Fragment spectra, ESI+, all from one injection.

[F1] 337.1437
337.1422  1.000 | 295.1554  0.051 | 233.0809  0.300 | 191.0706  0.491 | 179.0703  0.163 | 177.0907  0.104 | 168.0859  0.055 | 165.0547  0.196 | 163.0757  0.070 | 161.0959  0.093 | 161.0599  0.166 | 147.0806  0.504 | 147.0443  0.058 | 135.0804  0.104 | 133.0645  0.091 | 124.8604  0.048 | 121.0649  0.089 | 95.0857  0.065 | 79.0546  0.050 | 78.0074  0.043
Tentative composition C21H21O4+. It comes off at 682 s.
Annotated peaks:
- 79.0546 C6H7+
- 95.0857 C7H11+
- 121.0649 C8H9O+
- 133.0645 C9H9O+
- 135.0804 C9H11O+
- 147.0443 C9H7O2+
- 147.0806 C10H11O+
- 161.0599 C10H9O2+
- 161.0959 C11H13O+
- 163.0757 C10H11O2+
- 165.0547 C9H9O3+
- 177.0907 C11H13O2+
- 179.0703 C10H11O3+
- 191.0706 C11H11O3+
- 233.0809 C13H13O4+
- 337.1422 C21H21O4+ precursor

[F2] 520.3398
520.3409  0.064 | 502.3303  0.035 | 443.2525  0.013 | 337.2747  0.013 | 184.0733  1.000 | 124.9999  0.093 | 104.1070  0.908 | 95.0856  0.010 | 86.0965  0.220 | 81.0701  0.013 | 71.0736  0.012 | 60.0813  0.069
[M+H]+ of LPC 18:2, C26H50NO7P (rule-based lipid annotation). It comes off at 689 s.
Annotated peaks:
- 60.0813 C3H10N+
- 86.0965 C5H12N+
- 104.1070 C5H14NO+
- 124.9999 C2H6O4P+
- 184.0733 C5H15NO4P+
- 520.3409 C26H51NO7P+ precursor

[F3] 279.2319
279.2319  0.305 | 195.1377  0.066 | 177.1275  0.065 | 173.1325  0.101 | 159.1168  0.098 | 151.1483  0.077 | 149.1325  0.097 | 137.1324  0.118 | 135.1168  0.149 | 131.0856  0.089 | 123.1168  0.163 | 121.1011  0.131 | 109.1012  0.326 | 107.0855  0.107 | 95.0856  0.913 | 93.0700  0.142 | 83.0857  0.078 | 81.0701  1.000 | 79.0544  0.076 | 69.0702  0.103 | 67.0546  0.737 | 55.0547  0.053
Ion formula C18H31O2+; adduct and structure open. Likely class: Fatty Acyls. It comes off at 696 s.
Annotated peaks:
- 55.0547 C4H7+
- 67.0546 C5H7+
- 69.0702 C5H9+
- 79.0544 C6H7+
- 81.0701 C6H9+
- 83.0857 C6H11+
- 93.0700 C7H9+
- 95.0856 C7H11+
- 107.0855 C8H11+
- 109.1012 C8H13+
- 121.1011 C9H13+
- 123.1168 C9H15+
- 131.0856 C10H11+
- 135.1168 C10H15+
- 137.1324 C10H17+
- 149.1325 C11H17+
- 151.1483 C11H19+
- 177.1275 C12H17O+
- 195.1377 C12H19O2+
- 279.2319 C18H31O2+ precursor

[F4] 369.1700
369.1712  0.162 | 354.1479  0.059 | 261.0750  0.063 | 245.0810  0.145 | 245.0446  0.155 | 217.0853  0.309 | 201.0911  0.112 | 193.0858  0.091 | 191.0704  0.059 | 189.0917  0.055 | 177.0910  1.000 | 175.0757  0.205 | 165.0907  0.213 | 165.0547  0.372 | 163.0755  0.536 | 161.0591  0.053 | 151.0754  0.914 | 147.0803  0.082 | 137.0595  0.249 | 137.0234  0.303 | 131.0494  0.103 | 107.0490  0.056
Ion formula C22H25O5+; adduct and structure open. It comes off at 699 s.
Annotated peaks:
- 107.0490 C7H7O+
- 131.0494 C9H7O+
- 137.0234 C7H5O3+
- 137.0595 C8H9O2+
- 147.0803 C10H11O+
- 151.0754 C9H11O2+
- 161.0591 C10H9O2+
- 163.0755 C10H11O2+
- 165.0547 C9H9O3+
- 165.0907 C10H13O2+
- 175.0757 C11H11O2+
- 177.0910 C11H13O2+
- 189.0917 C12H13O2+
- 191.0704 C11H11O3+
- 193.0858 C11H13O3+
- 201.0911 C13H13O2+
- 217.0853 C13H13O3+
- 245.0446 C13H9O5+
- 245.0810 C14H13O4+
- 261.0750 C14H13O5+
- 369.1712 C22H25O5+ precursor

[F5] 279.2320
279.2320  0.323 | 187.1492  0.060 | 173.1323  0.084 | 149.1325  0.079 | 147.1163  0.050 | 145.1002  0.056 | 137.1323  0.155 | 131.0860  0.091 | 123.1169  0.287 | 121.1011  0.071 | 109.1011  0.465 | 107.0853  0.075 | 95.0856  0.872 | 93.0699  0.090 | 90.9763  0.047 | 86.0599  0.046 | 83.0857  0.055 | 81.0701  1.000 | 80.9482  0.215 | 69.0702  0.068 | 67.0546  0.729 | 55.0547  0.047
Ion formula C18H31O2+; adduct and structure open. Likely class: Fatty Acyls. It comes off at 711 s.
Annotated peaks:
- 55.0547 C4H7+
- 67.0546 C5H7+
- 69.0702 C5H9+
- 81.0701 C6H9+
- 83.0857 C6H11+
- 93.0699 C7H9+
- 95.0856 C7H11+
- 107.0853 C8H11+
- 109.1011 C8H13+
- 121.1011 C9H13+
- 123.1169 C9H15+
- 131.0860 C10H11+
- 137.1323 C10H17+
- 147.1163 C11H15+
- 149.1325 C11H17+
- 279.2320 C18H31O2+ precursor

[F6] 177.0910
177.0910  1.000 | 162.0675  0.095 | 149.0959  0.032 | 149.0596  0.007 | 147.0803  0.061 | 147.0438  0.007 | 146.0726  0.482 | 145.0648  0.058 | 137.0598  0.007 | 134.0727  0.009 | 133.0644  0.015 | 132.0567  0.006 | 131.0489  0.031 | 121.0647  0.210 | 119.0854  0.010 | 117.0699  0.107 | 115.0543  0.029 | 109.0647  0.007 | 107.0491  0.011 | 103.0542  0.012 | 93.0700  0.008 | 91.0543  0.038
Ion formula C11H13O2+; adduct and structure open. It comes off at 727 s.
Annotated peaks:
- 91.0543 C7H7+
- 115.0543 C9H7+
- 117.0699 C9H9+
- 121.0647 C8H9O+
- 131.0489 C9H7O+
- 145.0648 C10H9O+
- 146.0726 C10H10O+•
- 147.0803 C10H11O+
- 149.0959 C10H13O+
- 162.0675 C10H10O2+•
- 177.0910 C11H13O2+ precursor

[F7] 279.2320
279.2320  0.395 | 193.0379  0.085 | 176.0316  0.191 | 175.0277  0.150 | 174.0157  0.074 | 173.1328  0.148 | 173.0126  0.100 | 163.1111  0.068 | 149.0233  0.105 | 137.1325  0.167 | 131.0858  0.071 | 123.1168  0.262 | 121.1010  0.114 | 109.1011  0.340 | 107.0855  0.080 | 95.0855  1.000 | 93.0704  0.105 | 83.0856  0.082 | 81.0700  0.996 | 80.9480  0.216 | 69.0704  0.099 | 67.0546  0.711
Ion formula C18H31O2+; adduct and structure open. Likely class: Fatty Acyls. It comes off at 730 s.
Annotated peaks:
- 67.0546 C5H7+
- 69.0704 C5H9+
- 81.0700 C6H9+
- 83.0856 C6H11+
- 93.0704 C7H9+
- 95.0855 C7H11+
- 107.0855 C8H11+
- 109.1011 C8H13+
- 121.1010 C9H13+
- 123.1168 C9H15+
- 131.0858 C10H11+
- 137.1325 C10H17+
- 163.1111 C11H15O+
- 279.2320 C18H31O2+ precursor

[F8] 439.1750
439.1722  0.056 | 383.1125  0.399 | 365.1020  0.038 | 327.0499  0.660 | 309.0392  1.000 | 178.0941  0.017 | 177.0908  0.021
Likely formula C25H26O7 ([M+H]+, ion C25H27O7+). It comes off at 734 s.
Annotated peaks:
- 309.0392 C17H9O6+
- 327.0499 C17H11O7+
- 383.1125 C21H19O7+
- 439.1722 C25H27O7+ precursor

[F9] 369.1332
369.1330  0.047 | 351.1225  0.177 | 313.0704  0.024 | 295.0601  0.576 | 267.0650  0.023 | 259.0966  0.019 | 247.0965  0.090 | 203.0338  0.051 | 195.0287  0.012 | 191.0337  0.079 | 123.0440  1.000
Ion formula C21H21O6+; adduct and structure open. It comes off at 734 s.
Annotated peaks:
- 123.0440 C7H7O2+
- 191.0337 C10H7O4+
- 203.0338 C11H7O4+
- 247.0965 C14H15O4+
- 295.0601 C17H11O5+
- 351.1225 C21H19O5+
- 369.1330 C21H21O6+ precursor

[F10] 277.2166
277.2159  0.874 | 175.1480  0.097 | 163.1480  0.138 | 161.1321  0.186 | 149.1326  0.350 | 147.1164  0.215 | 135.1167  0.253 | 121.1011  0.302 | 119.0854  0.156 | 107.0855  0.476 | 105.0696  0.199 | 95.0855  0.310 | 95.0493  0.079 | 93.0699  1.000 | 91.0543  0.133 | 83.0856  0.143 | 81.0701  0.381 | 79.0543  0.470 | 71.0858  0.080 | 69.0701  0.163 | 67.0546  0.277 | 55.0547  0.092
Ion formula C18H29O2+; adduct and structure open. It comes off at 766 s.
Annotated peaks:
- 55.0547 C4H7+
- 67.0546 C5H7+
- 69.0701 C5H9+
- 71.0858 C5H11+
- 79.0543 C6H7+
- 81.0701 C6H9+
- 83.0856 C6H11+
- 91.0543 C7H7+
- 93.0699 C7H9+
- 95.0493 C6H7O+
- 95.0855 C7H11+
- 105.0696 C8H9+
- 107.0855 C8H11+
- 119.0854 C9H11+
- 121.1011 C9H13+
- 135.1167 C10H15+
- 147.1164 C11H15+
- 149.1326 C11H17+
- 161.1321 C12H17+
- 163.1480 C12H19+
- 175.1480 C13H19+
- 277.2159 C18H29O2+ precursor

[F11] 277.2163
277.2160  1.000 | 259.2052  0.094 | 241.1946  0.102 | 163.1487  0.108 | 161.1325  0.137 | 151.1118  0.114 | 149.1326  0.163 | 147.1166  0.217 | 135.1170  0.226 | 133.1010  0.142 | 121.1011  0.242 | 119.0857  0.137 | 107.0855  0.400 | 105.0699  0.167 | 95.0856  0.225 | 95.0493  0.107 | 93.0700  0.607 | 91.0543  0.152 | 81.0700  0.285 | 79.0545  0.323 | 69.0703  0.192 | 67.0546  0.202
Ion formula C18H29O2+; adduct and structure open. It comes off at 789 s.
Annotated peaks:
- 67.0546 C5H7+
- 69.0703 C5H9+
- 79.0545 C6H7+
- 81.0700 C6H9+
- 91.0543 C7H7+
- 93.0700 C7H9+
- 95.0493 C6H7O+
- 95.0856 C7H11+
- 105.0699 C8H9+
- 107.0855 C8H11+
- 119.0857 C9H11+
- 121.1011 C9H13+
- 133.1010 C10H13+
- 135.1170 C10H15+
- 147.1166 C11H15+
- 149.1326 C11H17+
- 151.1118 C10H15O+
- 161.1325 C12H17+
- 163.1487 C12H19+
- 241.1946 C18H25+
- 259.2052 C18H27O+
- 277.2160 C18H29O2+ precursor

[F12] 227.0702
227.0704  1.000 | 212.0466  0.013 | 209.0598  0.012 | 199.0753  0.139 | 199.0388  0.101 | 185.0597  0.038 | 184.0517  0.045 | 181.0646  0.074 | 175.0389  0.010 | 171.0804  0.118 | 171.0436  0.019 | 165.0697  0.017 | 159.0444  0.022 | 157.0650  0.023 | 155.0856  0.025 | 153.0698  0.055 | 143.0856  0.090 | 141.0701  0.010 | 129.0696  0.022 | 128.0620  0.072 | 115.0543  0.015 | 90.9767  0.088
Ion formula C14H11O3+; adduct and structure open. Likely class: Coumarins and derivatives. It comes off at 854 s.
Annotated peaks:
- 115.0543 C9H7+
- 128.0620 C10H8+•
- 129.0696 C10H9+
- 141.0701 C11H9+
- 143.0856 C11H11+
- 153.0698 C12H9+
- 155.0856 C12H11+
- 157.0650 C11H9O+
- 159.0444 C10H7O2+
- 165.0697 C13H9+
- 171.0436 C11H7O2+
- 171.0804 C12H11O+
- 175.0389 C10H7O3+
- 181.0646 C13H9O+
- 184.0517 C12H8O2+•
- 185.0597 C12H9O2+
- 199.0388 C12H7O3+
- 199.0753 C13H11O2+
- 209.0598 C14H9O2+
- 227.0704 C14H11O3+ precursor

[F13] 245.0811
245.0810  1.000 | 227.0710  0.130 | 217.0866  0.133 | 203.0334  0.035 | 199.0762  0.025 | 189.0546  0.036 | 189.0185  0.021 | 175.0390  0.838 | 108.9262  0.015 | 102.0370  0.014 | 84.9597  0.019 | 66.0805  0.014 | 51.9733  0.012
Ion formula C14H13O4+; adduct and structure open. It comes off at 865 s.
Annotated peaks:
- 175.0390 C10H7O3+
- 189.0546 C11H9O3+
- 203.0334 C11H7O4+
- 217.0866 C13H13O3+
- 227.0710 C14H11O3+
- 245.0810 C14H13O4+ precursor

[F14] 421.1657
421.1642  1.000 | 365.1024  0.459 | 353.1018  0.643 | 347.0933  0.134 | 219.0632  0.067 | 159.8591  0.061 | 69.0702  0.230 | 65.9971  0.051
Ion formula C25H25O6+; adduct and structure open. It comes off at 893 s.
Annotated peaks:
- 69.0702 C5H9+
- 353.1018 C20H17O6+
- 365.1024 C21H17O6+
- 421.1642 C25H25O6+ precursor
Ranked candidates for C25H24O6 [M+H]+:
- CC(C)=CCc1cc(-c2cc(=O)c3c(O)cc4c(c3o2)C=CC(C)(C)O4)cc(O)c1O, p=0.22
- Isoauriculatin, CC(C)=CCOc1ccc(-c2coc3cc4c(c(O)c3c2=O)C=CC(C)(C)O4)c(O)c1, p=0.07
- none of these, p=0.71

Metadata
Instrument: Q Exactive
Preparation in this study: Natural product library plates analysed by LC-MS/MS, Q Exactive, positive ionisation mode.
Method: Q Exactive, positive mode
Material: natural product library plate
Study: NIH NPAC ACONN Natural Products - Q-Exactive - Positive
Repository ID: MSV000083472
